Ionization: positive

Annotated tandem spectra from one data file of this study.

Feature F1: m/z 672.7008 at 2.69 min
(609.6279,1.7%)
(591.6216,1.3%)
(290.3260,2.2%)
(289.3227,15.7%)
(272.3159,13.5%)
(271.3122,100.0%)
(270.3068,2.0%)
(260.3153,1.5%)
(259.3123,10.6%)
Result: Not annotated.

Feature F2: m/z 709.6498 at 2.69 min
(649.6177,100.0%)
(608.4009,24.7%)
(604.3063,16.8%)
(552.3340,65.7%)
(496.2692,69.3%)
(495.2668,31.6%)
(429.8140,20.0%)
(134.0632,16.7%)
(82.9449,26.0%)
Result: No annotation.

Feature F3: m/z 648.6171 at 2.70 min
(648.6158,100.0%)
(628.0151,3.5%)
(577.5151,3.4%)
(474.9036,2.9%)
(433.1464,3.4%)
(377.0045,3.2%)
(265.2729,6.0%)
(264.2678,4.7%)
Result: Unknown.

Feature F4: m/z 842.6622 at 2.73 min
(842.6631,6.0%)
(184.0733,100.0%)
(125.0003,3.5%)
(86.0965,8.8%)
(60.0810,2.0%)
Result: Fragments: 184.0733 C5H15NO4P+, 86.0965 C5H12N+. C48H93NO8P+; most likely C48H92NO8P as [M+H]+. No structure assigned. Estimated probability 1.00.

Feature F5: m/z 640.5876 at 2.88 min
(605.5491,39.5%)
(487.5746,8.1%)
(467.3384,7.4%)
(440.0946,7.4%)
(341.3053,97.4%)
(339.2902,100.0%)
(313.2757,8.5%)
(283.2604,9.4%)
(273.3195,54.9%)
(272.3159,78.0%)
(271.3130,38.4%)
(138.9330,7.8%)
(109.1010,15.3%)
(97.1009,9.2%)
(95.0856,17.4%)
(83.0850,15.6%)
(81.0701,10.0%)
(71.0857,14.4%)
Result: Peaks explained: 605.5491 C39H73O4+, 341.3053 C21H41O3+, 339.2902 C21H39O3+. Lipid: DG 18:0_18:1 (C39H74O5, [M+NH4]+).

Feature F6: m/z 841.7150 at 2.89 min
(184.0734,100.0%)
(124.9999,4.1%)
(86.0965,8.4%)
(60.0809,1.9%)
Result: Lipid SM 44:2;O2 (C49H97N2O6P, [M+H]+); chains and positions are not fixed. Estimated probability 0.98.

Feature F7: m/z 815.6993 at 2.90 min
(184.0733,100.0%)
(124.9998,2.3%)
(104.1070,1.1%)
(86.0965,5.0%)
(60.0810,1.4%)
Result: Assigned ions: 184.0733 C5H15NO4P+, 86.0965 C5H12N+. sphingomyelin; SM 42:1;O2; C47H95N2O6P; [M+H]+.

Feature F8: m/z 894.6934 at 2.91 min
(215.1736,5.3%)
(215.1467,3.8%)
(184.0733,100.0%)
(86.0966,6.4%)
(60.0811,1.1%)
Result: Peaks explained: 184.0733 C5H15NO4P+, 86.0966 C5H12N+. Fragments are those of a phosphatidylcholine. Mass fits PC 44:4, C52H96NO8P, as [M+H]+.

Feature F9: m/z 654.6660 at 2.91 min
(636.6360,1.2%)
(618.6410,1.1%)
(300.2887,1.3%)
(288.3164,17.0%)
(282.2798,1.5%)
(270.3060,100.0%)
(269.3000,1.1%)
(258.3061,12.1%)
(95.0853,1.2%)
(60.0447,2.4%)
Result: No annotation.

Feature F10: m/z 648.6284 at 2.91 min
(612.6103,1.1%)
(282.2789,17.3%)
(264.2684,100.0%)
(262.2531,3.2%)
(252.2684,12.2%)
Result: Fragments: 282.2789 C18H36NO+, 264.2684 C18H34N+. Head-group and chain ions give ceramide: Cer 18:1;O2/24:1, C42H81NO3, [M+H]+.

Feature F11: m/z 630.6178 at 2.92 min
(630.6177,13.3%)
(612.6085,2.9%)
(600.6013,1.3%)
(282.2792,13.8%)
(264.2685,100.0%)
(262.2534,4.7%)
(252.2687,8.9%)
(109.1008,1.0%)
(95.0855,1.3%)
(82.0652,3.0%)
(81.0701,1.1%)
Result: Peaks explained: 282.2792 C18H36NO+, 264.2685 C18H34N+. Fragments are those of a ceramide. Mass fits Cer 18:1;O2/24:1, C42H81NO3, as [M+H-H2O]+. Double-bond positions are not determined.

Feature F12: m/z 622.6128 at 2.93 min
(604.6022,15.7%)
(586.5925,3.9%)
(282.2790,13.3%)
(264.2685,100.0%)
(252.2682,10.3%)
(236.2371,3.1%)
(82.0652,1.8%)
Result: Assigned ions: 604.6022 C40H78NO2+, 264.2685 C18H34N+. [M+H]+ of Cer 18:1;O2/22:0, C40H79NO3 (rule-based lipid annotation).

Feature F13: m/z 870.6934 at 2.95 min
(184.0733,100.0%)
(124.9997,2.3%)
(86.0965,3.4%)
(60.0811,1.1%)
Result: C50H97NO8P+; most likely C50H96NO8P as [M+H]+. No structure assigned. Estimated probability 0.98.

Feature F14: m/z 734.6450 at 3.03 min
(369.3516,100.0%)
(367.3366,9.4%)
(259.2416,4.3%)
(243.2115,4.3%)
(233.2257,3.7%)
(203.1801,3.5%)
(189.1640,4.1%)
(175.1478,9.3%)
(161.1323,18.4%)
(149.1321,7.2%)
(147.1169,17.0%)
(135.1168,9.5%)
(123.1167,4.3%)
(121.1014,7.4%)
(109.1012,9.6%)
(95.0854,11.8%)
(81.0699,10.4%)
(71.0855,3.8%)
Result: Peaks explained: 369.3516 C27H45+, 161.1323 C12H17+. C49H84NO3+; most likely C49H80O3 as [M+NH4]+. No structure assigned. Estimated probability 0.94.
Structure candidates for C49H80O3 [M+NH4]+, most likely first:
- CCCCCc1oc(C=CCCCCCCCCC(=O)OC2CCC3(C)C(=CCC4C3CCC3(C)C(C(C)CCCC(C)C)CCC43)C2)c(C)c1C: 22%
- something else: 78%

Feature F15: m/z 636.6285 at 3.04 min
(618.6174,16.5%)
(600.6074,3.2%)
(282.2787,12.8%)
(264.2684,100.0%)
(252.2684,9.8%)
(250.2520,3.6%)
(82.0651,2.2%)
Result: Assigned ions: 618.6174 C41H80NO2+, 282.2787 C18H36NO+, 264.2684 C18H34N+, 252.2684 C17H34N+. [M+H]+ of Cer 18:1;O2/23:0, C41H81NO3 (rule-based lipid annotation).

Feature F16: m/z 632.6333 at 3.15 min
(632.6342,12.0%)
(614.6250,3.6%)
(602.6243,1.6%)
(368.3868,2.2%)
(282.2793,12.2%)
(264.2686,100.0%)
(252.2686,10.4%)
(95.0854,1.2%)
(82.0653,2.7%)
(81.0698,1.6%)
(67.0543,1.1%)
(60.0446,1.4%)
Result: Assigned ions: 282.2793 C18H36NO+, 264.2686 C18H34N+. Composition C42H82NO2+; not identified further. Estimated probability 1.00.

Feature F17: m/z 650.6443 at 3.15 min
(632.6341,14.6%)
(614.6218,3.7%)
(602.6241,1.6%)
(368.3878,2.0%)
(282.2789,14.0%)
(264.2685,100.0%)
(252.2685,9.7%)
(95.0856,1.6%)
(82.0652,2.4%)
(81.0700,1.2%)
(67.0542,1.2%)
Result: Fragment formulas: 632.6341 C42H82NO2+, 282.2789 C18H36NO+, 264.2685 C18H34N+, 252.2685 C17H34N+. Fragments are those of a ceramide. Mass fits Cer 18:1;O2/24:0, C42H83NO3, as [M+H]+.

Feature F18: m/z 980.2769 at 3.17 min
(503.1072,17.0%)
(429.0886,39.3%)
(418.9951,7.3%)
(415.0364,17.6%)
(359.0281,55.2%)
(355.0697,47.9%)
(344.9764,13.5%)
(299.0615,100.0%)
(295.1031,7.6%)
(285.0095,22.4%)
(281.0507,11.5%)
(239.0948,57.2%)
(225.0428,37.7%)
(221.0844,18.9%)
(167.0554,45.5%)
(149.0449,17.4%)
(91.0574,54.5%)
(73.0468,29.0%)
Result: No annotation.

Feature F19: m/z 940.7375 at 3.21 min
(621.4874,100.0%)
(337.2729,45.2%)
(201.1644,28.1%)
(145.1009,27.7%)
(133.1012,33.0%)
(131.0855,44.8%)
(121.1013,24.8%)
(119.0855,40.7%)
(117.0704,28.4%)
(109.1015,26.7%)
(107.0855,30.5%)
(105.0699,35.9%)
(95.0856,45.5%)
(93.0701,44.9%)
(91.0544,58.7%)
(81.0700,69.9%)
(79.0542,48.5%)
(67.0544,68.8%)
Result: Peaks explained: 621.4874 C41H65O4+, 81.0700 C6H9+, 67.0544 C5H7+. triacylglycerol; TG 58:12; C61H94O6; [M+NH4]+. Only the total of carbons and double bonds is known.

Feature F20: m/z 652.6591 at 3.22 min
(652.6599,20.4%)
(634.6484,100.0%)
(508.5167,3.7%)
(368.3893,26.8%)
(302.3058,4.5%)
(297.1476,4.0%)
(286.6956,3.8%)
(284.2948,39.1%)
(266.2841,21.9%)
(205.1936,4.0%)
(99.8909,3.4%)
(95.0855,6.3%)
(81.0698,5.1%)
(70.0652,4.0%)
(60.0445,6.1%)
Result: Peaks explained: 634.6484 C42H84NO2+, 368.3893 C24H50NO+, 284.2948 C18H38NO+. C42H86NO3+; most likely C42H85NO3 as [M+H]+. No structure assigned. Likely class: Sphingolipids. Estimated probability 0.98.

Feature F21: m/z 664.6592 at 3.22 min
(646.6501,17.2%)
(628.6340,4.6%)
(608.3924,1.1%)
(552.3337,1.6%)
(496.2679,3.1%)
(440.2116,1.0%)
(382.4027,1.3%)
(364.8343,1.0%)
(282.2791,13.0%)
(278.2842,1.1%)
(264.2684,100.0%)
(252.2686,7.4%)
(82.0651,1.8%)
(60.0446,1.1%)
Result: Fragments: 646.6501 C43H84NO2+, 282.2791 C18H36NO+, 264.2684 C18H34N+, 252.2686 C17H34N+. Head-group and chain ions give ceramide: Cer 18:1;O2/25:0, C43H85NO3, [M+H]+.

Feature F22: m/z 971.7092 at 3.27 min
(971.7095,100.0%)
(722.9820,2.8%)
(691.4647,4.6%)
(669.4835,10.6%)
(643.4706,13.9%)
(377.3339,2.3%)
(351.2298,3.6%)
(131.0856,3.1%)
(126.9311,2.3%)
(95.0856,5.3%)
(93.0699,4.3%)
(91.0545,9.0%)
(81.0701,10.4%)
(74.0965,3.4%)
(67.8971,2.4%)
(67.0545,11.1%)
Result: Tentative composition C63H96NaO6+.

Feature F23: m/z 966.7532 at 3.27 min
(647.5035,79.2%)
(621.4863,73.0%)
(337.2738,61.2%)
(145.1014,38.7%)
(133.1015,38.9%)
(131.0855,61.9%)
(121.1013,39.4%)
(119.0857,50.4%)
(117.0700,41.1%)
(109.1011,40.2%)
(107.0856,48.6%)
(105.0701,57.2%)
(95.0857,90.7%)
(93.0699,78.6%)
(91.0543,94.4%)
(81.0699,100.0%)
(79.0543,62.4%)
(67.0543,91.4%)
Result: Fragments: 91.0543 C7H7+, 81.0699 C6H9+. C63H100NO6+; most likely C63H96O6 as [M+NH4]+. No structure assigned. Estimated probability 0.99.

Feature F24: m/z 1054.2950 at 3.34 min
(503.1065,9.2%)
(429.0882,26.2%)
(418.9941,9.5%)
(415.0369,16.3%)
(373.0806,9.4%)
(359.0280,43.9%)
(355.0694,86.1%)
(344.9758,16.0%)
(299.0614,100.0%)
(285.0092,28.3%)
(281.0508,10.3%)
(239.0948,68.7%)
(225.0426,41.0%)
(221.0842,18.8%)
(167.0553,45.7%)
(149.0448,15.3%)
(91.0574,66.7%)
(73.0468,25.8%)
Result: No confident match or formula.

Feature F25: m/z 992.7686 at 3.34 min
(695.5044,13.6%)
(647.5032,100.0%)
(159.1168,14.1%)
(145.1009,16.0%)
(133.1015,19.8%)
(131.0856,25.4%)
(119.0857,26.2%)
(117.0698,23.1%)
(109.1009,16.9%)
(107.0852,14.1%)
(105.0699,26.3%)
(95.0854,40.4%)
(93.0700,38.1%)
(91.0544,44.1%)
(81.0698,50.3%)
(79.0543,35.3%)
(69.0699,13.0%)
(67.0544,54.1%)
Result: Main product ions: 647.5032 C43H67O4+, 91.0544 C7H7+, 81.0698 C6H9+, 67.0544 C5H7+. Lipid: TG 62:14 (C65H98O6, [M+NH4]+). Sum composition; the individual chains are not resolved.

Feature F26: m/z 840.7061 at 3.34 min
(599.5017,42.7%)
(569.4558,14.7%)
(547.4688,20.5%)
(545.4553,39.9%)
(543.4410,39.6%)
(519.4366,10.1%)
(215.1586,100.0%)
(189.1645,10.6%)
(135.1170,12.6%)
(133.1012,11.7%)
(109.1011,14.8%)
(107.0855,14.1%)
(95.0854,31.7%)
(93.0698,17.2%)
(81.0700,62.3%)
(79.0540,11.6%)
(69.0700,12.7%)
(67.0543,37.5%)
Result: Peaks explained: 545.4553 C35H61O4+, 81.0700 C6H9+. Lipid: TG 50:6 (C53H90O6, [M+NH4]+). Only the total of carbons and double bonds is known.

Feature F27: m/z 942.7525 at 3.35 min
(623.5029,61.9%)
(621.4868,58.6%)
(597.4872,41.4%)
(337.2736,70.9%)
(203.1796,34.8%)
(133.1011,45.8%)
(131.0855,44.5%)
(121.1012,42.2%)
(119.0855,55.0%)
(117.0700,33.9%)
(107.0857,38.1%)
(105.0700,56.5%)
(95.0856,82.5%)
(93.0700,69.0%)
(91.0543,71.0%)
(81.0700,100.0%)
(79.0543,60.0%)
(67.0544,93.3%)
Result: Main product ions: 95.0856 C7H11+, 81.0700 C6H9+, 67.0544 C5H7+. Level 3: TG 58:11 | C61H96O6 | [M+NH4]+.

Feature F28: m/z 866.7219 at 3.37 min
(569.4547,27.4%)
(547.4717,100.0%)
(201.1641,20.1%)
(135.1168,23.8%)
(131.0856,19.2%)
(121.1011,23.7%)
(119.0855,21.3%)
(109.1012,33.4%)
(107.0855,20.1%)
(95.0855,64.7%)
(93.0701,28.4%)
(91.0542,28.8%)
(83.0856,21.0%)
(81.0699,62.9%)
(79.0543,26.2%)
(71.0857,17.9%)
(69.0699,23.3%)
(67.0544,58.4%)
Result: Peaks explained: 547.4717 C35H63O4+, 95.0855 C7H11+, 81.0699 C6H9+. Level 3: TG 52:7 | C55H92O6 | [M+NH4]+.

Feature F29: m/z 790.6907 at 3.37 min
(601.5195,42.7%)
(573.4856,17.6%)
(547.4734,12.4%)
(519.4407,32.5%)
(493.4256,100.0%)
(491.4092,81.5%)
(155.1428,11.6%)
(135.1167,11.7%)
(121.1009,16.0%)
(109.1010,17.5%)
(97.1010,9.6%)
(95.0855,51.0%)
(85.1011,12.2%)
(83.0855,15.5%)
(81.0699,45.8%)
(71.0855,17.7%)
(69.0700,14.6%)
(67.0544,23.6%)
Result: Fragment formulas: 601.5195 C39H69O4+, 519.4407 C33H59O4+, 493.4256 C31H57O4+, 491.4092 C31H55O4+, 95.0855 C7H11+, 81.0699 C6H9+. triacylglycerol; TG 46:3; C49H88O6; [M+NH4]+.
